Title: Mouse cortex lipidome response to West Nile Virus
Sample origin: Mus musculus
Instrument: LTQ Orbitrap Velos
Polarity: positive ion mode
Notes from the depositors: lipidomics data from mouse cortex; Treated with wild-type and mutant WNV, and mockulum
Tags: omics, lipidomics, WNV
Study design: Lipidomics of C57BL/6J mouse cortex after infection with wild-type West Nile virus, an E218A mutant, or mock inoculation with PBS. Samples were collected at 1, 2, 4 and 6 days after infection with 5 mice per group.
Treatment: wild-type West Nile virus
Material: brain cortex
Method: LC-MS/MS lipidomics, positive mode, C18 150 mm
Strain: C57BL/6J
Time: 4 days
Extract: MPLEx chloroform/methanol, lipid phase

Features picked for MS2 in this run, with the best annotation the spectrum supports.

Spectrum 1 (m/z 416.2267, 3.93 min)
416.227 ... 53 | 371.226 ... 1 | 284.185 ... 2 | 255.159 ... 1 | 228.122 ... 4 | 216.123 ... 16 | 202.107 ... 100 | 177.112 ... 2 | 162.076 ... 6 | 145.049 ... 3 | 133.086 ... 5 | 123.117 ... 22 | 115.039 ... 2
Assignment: Likely formula C20H33NO8 ([M+H]+, ion C20H34NO8+). (p = 0.93).
Possible structures for C20H33NO8 [M+H]+ (probability): COC(=O)CCC(=O)OC1CC(C)(C)N(CCOC(=O)CCC(=O)O)C(C)(C)C1 (in silico): 21%; other: 79%
Fragment ions: 416.227: precursor; 228.122: C11H18NO4+; 216.123: C10H18NO4+; 202.107: C9H16NO4+; 162.076: C6H12NO4+; 133.086: C6H13O3+; 123.117: C9H15+

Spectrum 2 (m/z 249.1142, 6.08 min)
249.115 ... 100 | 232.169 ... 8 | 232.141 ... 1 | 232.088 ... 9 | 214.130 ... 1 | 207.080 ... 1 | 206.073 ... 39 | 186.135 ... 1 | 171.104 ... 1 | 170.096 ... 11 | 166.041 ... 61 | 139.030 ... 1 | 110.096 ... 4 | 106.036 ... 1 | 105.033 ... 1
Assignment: Ion formula C14H18ClN2+; adduct and structure open. (p = 0.97).
Fragment ions: 249.115: precursor; 232.088: C14H15ClN+; 206.073: C12H13ClN+; 170.096: C12H12N+; 166.041: C9H9ClN+; 110.096: C7H12N+

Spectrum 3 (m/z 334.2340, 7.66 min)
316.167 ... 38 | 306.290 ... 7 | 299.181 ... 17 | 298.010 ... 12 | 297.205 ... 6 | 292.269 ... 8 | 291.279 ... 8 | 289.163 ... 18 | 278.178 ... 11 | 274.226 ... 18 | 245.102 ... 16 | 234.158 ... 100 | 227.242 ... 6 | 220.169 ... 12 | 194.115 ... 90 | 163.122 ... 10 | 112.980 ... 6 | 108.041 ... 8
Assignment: Ion formula C18H33NNaO3+; adduct and structure open. This ion alone may not settle the call. (p = 0.98).
Fragment ions: 220.169: C14H22NO+; 194.115: C9H17NNaO2+; 108.041: C4H7NNaO+
